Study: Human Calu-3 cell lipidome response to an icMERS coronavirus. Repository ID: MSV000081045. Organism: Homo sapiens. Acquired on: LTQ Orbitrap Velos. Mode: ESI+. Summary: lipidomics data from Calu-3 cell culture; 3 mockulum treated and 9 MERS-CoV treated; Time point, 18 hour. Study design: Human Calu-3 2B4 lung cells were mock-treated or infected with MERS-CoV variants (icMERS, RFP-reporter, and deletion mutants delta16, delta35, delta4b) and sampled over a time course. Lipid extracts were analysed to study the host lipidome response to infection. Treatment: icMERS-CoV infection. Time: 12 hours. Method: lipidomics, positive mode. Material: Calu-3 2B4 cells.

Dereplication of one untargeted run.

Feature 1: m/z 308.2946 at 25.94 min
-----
308.2950 (100) C20H38NO+ precursor
291.2688 (96) C20H35O+ (NH3 lost)
273.2580 (54) C20H33+ (H2O + NH3 lost)
135.1171 (8) C10H15+ (C10H23NO lost)
128.1071 (8) C7H14NO+ (C13H24 lost)
123.1170 (11) C9H15+ (C11H23NO lost)
121.1013 (8) C9H13+ (C11H25NO lost)
109.1012 (14) C8H13+ (C12H25NO lost)
97.1010 (9) C7H13+
95.0854 (15) C7H11+
-----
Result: Composition C20H38NO+; not identified further.

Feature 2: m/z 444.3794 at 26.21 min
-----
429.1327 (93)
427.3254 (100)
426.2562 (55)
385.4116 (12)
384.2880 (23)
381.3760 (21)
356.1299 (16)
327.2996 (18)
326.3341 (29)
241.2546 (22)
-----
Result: Not annotated.

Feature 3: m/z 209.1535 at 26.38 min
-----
209.1538 (100) C13H21O2+ precursor
191.1432 (17) C13H19O+ (H2O lost)
173.1326 (18) C13H17+ (2 H2O lost)
163.1482 (8) C12H19+ (CH2O2 lost)
149.1326 (12) C11H17+ (C2H4O2 lost)
147.1170 (4) C11H15+ (C2H6O2 lost)
131.0856 (4) C10H11+ (C3H10O2 lost)
109.1011 (5) C8H13+ (C5H8O2 lost)
107.0855 (8) C8H11+ (C5H10O2 lost)
95.0853 (16) C7H11+ (C6H10O2 lost)
-----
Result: Composition C13H21O2+; not identified further.

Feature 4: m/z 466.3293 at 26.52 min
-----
466.3293 (23) C23H49NO6P+ precursor
448.3188 (20) C23H47NO5P+ (H2O lost)
392.2926 (12) C20H43NO4P+ (C3H6O2 lost)
312.3263 (42) C20H42NO+ (C3H7O5P lost)
294.3156 (100) C20H40N+ (C3H9O6P lost)
155.0106 (4) C3H8O5P+
142.0265 (1)
-----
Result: Ion C23H49NO6P+, likely [M+H]+ of C23H48NO6P; structure open. Class: Glycerophospholipids.

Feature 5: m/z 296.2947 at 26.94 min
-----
296.2950 (100) C19H38NO+ precursor
279.2684 (32) C19H35O+ (NH3 lost)
261.2578 (27) C19H33+ (H2O + NH3 lost)
149.1327 (9) C11H17+ (C8H21NO lost)
135.1171 (10) C10H15+ (C9H23NO lost)
114.0913 (9) C6H12NO+ (C13H26 lost)
111.1168 (8) C8H15+ (C11H23NO lost)
109.1012 (8) C8H13+ (C11H25NO lost)
97.1010 (10) C7H13+ (C12H25NO lost)
95.0854 (8) C7H11+
-----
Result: Composition C19H38NO+; not identified further.

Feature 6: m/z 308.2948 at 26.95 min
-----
308.2951 (100) C20H38NO+ precursor
291.2688 (97) C20H35O+ (NH3 lost)
273.2581 (56) C20H33+ (H2O + NH3 lost)
135.1171 (9) C10H15+ (C10H23NO lost)
128.1072 (9) C7H14NO+ (C13H24 lost)
123.1170 (11) C9H15+ (C11H23NO lost)
121.1013 (8) C9H13+ (C11H25NO lost)
109.1012 (14) C8H13+ (C12H25NO lost)
97.1010 (10) C7H13+
95.0854 (15) C7H11+
-----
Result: Composition C20H38NO+; not identified further.

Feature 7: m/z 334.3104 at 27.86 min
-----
334.3106 (76) C22H40NO+ precursor
317.2841 (100) C22H37O+ (NH3 lost)
299.2737 (16) C22H35+ (H2O + NH3 lost)
149.1326 (10) C11H17+ (C11H23NO lost)
137.1326 (14) C10H17+ (C12H23NO lost)
135.1170 (13) C10H15+ (C12H25NO lost)
123.1169 (20) C9H15+
121.1012 (11) C9H13+
109.1011 (25) C8H13+
95.0853 (25) C7H11+
-----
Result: Composition C22H40NO+; not identified further.

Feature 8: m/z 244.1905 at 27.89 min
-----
244.1910 (10) C13H26NO3+ precursor
227.1642 (36) C13H23O3+ (NH3 lost)
198.1854 (15) C12H24NO+ (CH2O2 lost)
181.1588 (96) C12H21O+ (CH5NO2 lost)
163.1482 (100) C12H19+ (CH7NO3 lost)
121.1011 (16) C9H13+ (C4H13NO3 lost)
111.0803 (7) C7H11O+ (C6H15NO2 lost)
107.0854 (11) C8H11+ (C5H15NO3 lost)
97.1010 (24) C7H13+ (C6H13NO3 lost)
95.0853 (8) C7H11+ (C6H15NO3 lost)
-----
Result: Composition C13H26NO3+; not identified further.

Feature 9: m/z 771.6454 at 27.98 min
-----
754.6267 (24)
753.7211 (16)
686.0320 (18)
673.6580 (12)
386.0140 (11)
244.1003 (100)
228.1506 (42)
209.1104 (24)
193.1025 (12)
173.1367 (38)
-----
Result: No confident match or formula.

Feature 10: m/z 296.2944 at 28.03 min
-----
296.2948 (100) C19H38NO+ precursor
279.2682 (35) C19H35O+ (NH3 lost)
261.2577 (36) C19H33+ (H2O + NH3 lost)
149.1326 (10) C11H17+ (C8H21NO lost)
135.1170 (12) C10H15+ (C9H23NO lost)
128.1071 (9) C7H14NO+ (C12H24 lost)
114.0913 (11) C6H12NO+ (C13H26 lost)
111.1168 (10) C8H15+ (C11H23NO lost)
97.1010 (13) C7H13+ (C12H25NO lost)
95.0853 (9) C7H11+
-----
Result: Composition C19H38NO+; not identified further.

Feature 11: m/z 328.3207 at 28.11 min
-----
312.1557 (1)
311.2949 (100) C20H39O2+ (NH3 lost)
310.3240 (14)
228.2406 (3)
-----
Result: Composition C20H42NO2+; not identified further.

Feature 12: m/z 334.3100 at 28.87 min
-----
334.3106 (86) C22H40NO+ precursor
317.2841 (100) C22H37O+ (NH3 lost)
299.2739 (17) C22H35+ (H2O + NH3 lost)
149.1326 (11) C11H17+ (C11H23NO lost)
137.1326 (12) C10H17+ (C12H23NO lost)
135.1170 (12) C10H15+ (C12H25NO lost)
123.1169 (20) C9H15+
121.1011 (12) C9H13+
109.1011 (28) C8H13+
95.0853 (28) C7H11+
-----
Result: Composition C22H40NO+; not identified further.

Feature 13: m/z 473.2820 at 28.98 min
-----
473.2816 (6) C28H42O4P+ precursor
417.2193 (100) C24H34O4P+ (C4H8 lost)
375.1727 (3)
363.1725 (6) C20H28O4P+ (C8H14 lost)
361.1567 (86) C20H26O4P+ (C8H16 lost)
319.1095 (6) C17H20O4P+ (C11H22 lost)
307.1095 (3)
305.0941 (19) C16H18O4P+ (C12H24 lost)
263.0472 (3)
172.1156 (7)
-----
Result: Ion C28H42O4P+, likely [M+H]+ of C28H41O4P; structure open. Class: Organic phosphoric acids and derivatives.
Structure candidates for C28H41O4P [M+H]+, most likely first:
  CC(C)(C)c1cc2c(c(C(C)(C)C)c1)OP(=O)(O)Oc1c-2cc(C(C)(C)C)cc1C(C)(C)C, p=49%
  CCCc1cc2c(c(C(C)(C)C)c1)OP(=O)(O)Oc1c(cc(CCC)cc1C(C)(C)C)CC2, p=3%
  not listed, p=48%

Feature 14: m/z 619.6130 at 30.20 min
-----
310.3103 (100) C20H40NO+
293.2843 (36) C20H37O+
275.2734 (31) C20H35+
163.1482 (7) C12H19+
149.1319 (10) C11H17+
135.1167 (9) C10H15+
114.0912 (7) C6H12NO+
111.1169 (8) C8H15+
109.1014 (8) C8H13+
97.1011 (12) C7H13+
-----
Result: Composition C40H79N2O2+; not identified further.

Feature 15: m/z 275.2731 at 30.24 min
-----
275.2736 (100) C20H35+ precursor
191.1797 (4) C14H23+ (C6H12 lost)
177.1641 (6) C13H21+ (C7H14 lost)
163.1483 (8) C12H19+ (C8H16 lost)
149.1326 (13) C11H17+ (C9H18 lost)
135.1171 (15) C10H15+ (C10H20 lost)
121.1012 (10) C9H13+ (C11H22 lost)
109.1012 (4) C8H13+ (C12H22 lost)
107.0855 (4) C8H11+ (C12H24 lost)
95.0854 (4) C7H11+ (C13H24 lost)
-----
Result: Composition C20H35+; not identified further. Class: Unsaturated hydrocarbons.

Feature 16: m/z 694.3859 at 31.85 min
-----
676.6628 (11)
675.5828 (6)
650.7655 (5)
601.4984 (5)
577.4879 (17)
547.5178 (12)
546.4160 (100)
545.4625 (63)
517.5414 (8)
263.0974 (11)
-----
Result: No confident match or formula.

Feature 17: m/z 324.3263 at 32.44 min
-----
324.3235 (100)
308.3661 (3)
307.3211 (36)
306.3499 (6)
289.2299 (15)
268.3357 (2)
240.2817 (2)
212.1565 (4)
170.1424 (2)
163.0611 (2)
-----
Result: No annotation.

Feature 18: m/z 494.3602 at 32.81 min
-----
494.3609 (21) C25H53NO6P+ precursor
476.3497 (18) C25H51NO5P+ (H2O lost)
420.3239 (12) C22H47NO4P+ (C3H6O2 lost)
340.3575 (39) C22H46NO+ (C3H7O5P lost)
322.3467 (100) C22H44N+ (C3H9O6P lost)
319.3000 (3)
210.1856 (2)
155.0103 (4) C3H8O5P+
142.0261 (1)
97.1010 (1)
-----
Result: [M+H]+ of LPE O-20:1, C25H52NO6P.

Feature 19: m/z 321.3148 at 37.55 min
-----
321.3154 (100) C22H41O+ precursor
303.3051 (20) C22H39+ (H2O lost)
149.1326 (4) C11H17+ (C11H24O lost)
135.1171 (5) C10H15+ (C12H26O lost)
123.1169 (5) C9H15+ (C13H26O lost)
121.1013 (4) C9H13+
111.1168 (8) C8H15+
109.1012 (8) C8H13+
97.1010 (11) C7H13+
95.0854 (8) C7H11+
-----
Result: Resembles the [M+H-H2O]+ spectrum of Lactobacillic acid (CCCCCCC1CC1CCCCCCCCCC(=O)O, m/z 279.2682); the precursor differs by +C3H6. Ion formula C22H41O+.

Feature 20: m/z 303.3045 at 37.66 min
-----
303.3050 (100) C22H39+ precursor
191.1797 (3) C14H23+ (C8H16 lost)
177.1640 (5) C13H21+ (C9H18 lost)
163.1483 (7) C12H19+ (C10H20 lost)
149.1326 (12) C11H17+ (C11H22 lost)
135.1171 (15) C10H15+ (C12H24 lost)
121.1012 (10) C9H13+ (C13H26 lost)
109.1012 (5) C8H13+ (C14H26 lost)
107.0855 (3) C8H11+ (C14H28 lost)
95.0854 (5) C7H11+
-----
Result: Composition C22H39+; not identified further.

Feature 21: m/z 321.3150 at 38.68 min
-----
321.3151 (100) C22H41O+ precursor
303.3049 (21) C22H39+ (H2O lost)
149.1325 (5) C11H17+ (C11H24O lost)
135.1170 (5) C10H15+ (C12H26O lost)
123.1170 (6) C9H15+ (C13H26O lost)
121.1010 (4) C9H13+
111.1167 (7) C8H15+
109.1011 (8) C8H13+
97.1010 (10) C7H13+
95.0853 (9) C7H11+
-----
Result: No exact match. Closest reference: Lactobacillic acid, CCCCCCC1CC1CCCCCCCCCC(=O)O ([M+H-H2O]+ 279.2682), shifted by +42.0470 (+C3H6). That gives C22H41O+.

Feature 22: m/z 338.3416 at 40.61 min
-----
338.3423 (100) C22H44NO+ precursor
321.3156 (32) C22H41O+ (NH3 lost)
303.3051 (29) C22H39+ (H2O + NH3 lost)
149.1327 (10) C11H17+ (C11H27NO lost)
135.1171 (11) C10H15+
114.0914 (12) C6H12NO+
111.1169 (11) C8H15+
109.1012 (9) C8H13+
97.1010 (15) C7H13+
95.0854 (8)
-----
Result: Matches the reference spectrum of FA 22:1 amide: C22H43NO, ion [M+H]+. The chain is known only by its carbons and double bonds. Belongs to fatty acid amide.

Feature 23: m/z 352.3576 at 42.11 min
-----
352.3577 (100) C23H46NO+ precursor
335.3307 (17) C23H43O+ (NH3 lost)
317.3205 (16) C23H41+ (H2O + NH3 lost)
149.1327 (7) C11H17+
135.1170 (8) C10H15+
114.0913 (7) C6H12NO+
111.1167 (9) C8H15+
109.1011 (6) C8H13+
97.1010 (12) C7H13+
95.0853 (8) C7H11+
-----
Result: Ion C23H46NO+, likely [M+H]+ of C23H45NO; structure open. Class: Fatty Acyls.

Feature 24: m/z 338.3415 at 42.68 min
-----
338.3419 (100) C22H44NO+ precursor
321.3153 (30) C22H41O+ (NH3 lost)
303.3047 (32) C22H39+ (H2O + NH3 lost)
149.1325 (10) C11H17+ (C11H27NO lost)
135.1170 (11) C10H15+
128.1069 (10) C7H14NO+
114.0913 (10) C6H12NO+
111.1168 (12) C8H15+
97.1010 (13) C7H13+
95.0853 (9)
-----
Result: C22H43NO, seen as [M+H]+: FA 22:1 amide. (fatty acid amide)

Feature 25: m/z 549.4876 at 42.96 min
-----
549.4876 (100) C35H65O4+ precursor
239.2369 (14) C16H31O+
237.2217 (21) C16H29O+
137.1327 (11) C10H17+
135.1170 (17) C10H15+
123.1169 (15) C9H15+
121.1012 (19) C9H13+
109.1011 (22) C8H13+
97.1009 (14) C7H13+
95.0853 (34) C7H11+
-----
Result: Composition C35H65O4+; not identified further. Class: Glycerolipids.

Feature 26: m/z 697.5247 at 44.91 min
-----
697.5227 (2) C37H75N2NaO6P+ precursor
638.4525 (29) C34H66NNaO6P+ (C3H9N lost)
514.4595 (100) C32H61NNaO2+ (C5H14NO4P lost)
492.4779 (3)
474.4664 (4)
264.2692 (2)
146.9818 (16) C2H5NaO4P+
-----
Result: [M+Na]+ of SM 32:1;O2, C37H75N2O6P.

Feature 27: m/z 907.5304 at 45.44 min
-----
907.5258 (1) C47H81NaO13P+ precursor
665.5126 (2)
647.5004 (13)
625.5182 (14)
415.2224 (1)
339.2896 (4)
283.0191 (100) C6H13NaO9P+
265.0089 (3)
203.0525 (2)
-----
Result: Ion C47H81NaO13P+, likely [M+Na]+ of C47H81O13P; structure open. Class: Glycerophospholipids.

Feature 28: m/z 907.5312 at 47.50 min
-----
665.5053 (2)
647.5008 (17)
625.5179 (11)
443.2532 (2)
341.3051 (6) C21H41O3+
286.9915 (2)
283.0190 (100) C6H13NaO9P+
265.0088 (4) C6H11NaO8P+
203.0519 (3)
131.0855 (1)
-----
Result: Ion C47H81NaO13P+, likely [M+Na]+ of C47H81O13P; structure open. Class: Glycerophospholipids.

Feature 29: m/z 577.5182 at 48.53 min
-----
577.5190 (100) C37H69O4+ precursor
265.2528 (18) C18H33O+
247.2426 (7) C18H31+
239.2372 (12) C16H31O+
135.1171 (9) C10H15+
123.1170 (12) C9H15+
121.1012 (9) C9H13+
109.1011 (26) C8H13+
97.1010 (16) C7H13+
95.0853 (36) C7H11+
-----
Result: Composition C37H69O4+; not identified further. Class: Glycerolipids.

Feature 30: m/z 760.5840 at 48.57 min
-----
743.5497 (5)
742.6612 (8)
505.1524 (14)
504.1786 (9)
503.1068 (6)
431.2069 (8)
283.1122 (5)
282.0672 (6)
281.0526 (13)
184.0011 (100) C3H7NO6P+
-----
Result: Composition C42H83NO8P+; not identified further. Class: Glycerophospholipids.

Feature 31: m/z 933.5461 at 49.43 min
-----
933.5444 (2) C49H83NaO13P+ precursor
691.5273 (3)
673.5162 (23)
651.5344 (19)
487.2231 (1)
443.2529 (3)
283.0192 (100) C6H13NaO9P+
265.0086 (4)
203.0529 (3)
95.0854 (1)
-----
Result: [M+Na]+ of PI 40:6, C49H83O13P.

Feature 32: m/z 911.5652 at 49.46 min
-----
911.5606 (16) C49H84O13P+ precursor
669.5438 (14)
651.5339 (64)
385.2740 (13) C25H37O3+
367.2630 (96) C25H35O2+
341.3052 (100) C21H41O3+
311.2374 (61) C22H31O+
293.2275 (33) C22H29+
283.0194 (23)
269.2267 (19) C20H29+
-----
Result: Ion C49H84O13P+, likely [M+H]+ of C49H83O13P; structure open. Class: Glycerophospholipids.

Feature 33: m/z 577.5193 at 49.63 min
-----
577.5191 (100) C37H69O4+ precursor
237.2218 (8) C16H29O+
219.2112 (8) C16H27+
137.1327 (8) C10H17+
135.1171 (16) C10H15+
123.1170 (13) C9H15+
121.1013 (15) C9H13+
109.1012 (19) C8H13+
97.1011 (13) C7H13+
95.0854 (30) C7H11+
-----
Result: Composition C37H69O4+; not identified further. Class: Glycerolipids.

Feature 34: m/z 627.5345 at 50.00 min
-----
627.5345 (40) C41H71O4+ precursor
341.3051 (100) C21H41O3+
203.1796 (21) C15H23+
133.1013 (18) C10H13+
119.0855 (22) C9H11+
109.1010 (17) C8H13+
105.0698 (16) C8H9+
95.0853 (30) C7H11+
93.0697 (11) C7H9+
91.0540 (20) C7H7+
-----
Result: Composition C41H71O4+; not identified further. Class: Glycerolipids.

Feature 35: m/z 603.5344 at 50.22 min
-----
603.5349 (100) C39H71O4+ precursor
263.2375 (12) C18H31O+
149.1327 (7) C11H17+
137.1326 (8) C10H17+
135.1170 (10) C10H15+
123.1169 (17) C9H15+
121.1012 (10) C9H13+
109.1012 (25) C8H13+
97.1011 (14) C7H13+
95.0854 (38) C7H11+
-----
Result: Ion C39H71O4+, likely [M+H-H2O]+ of C39H72O5; structure open. Class: Glycerolipids.

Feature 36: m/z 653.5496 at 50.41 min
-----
653.5518 (100) C43H73O4+ precursor
145.1013 (23) C11H13+
131.0856 (39) C10H11+
119.0856 (28) C9H11+
117.0698 (26) C9H9+
109.1011 (33) C8H13+
105.0698 (25) C8H9+
95.0853 (49) C7H11+
93.0696 (25) C7H9+
91.0540 (33) C7H7+
-----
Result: Composition C43H73O4+; not identified further. Class: Glycerolipids.

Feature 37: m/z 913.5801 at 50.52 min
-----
653.5497 (59)
387.2896 (15) C25H39O3+
369.2789 (100) C25H37O2+
351.2631 (7)
341.3053 (57) C21H41O3+
329.2489 (7) C22H33O2+
313.2526 (52) C22H33O+
295.2420 (18) C22H31+
283.0194 (20)
199.1485 (8) C15H19+
-----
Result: Ion C49H86O13P+, likely [M+H]+ of C49H85O13P; structure open. Class: Glycerophospholipids.

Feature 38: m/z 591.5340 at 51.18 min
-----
591.5350 (100) C38H71O4+ precursor
265.2527 (11) C18H33O+
149.1327 (9) C11H17+
135.1170 (14) C10H15+
123.1169 (13) C9H15+
121.1012 (15) C9H13+
111.1169 (9) C8H15+
109.1011 (22) C8H13+
97.1010 (16) C7H13+
95.0853 (31) C7H11+
-----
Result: Composition C38H71O4+; not identified further. Class: Glycerolipids.
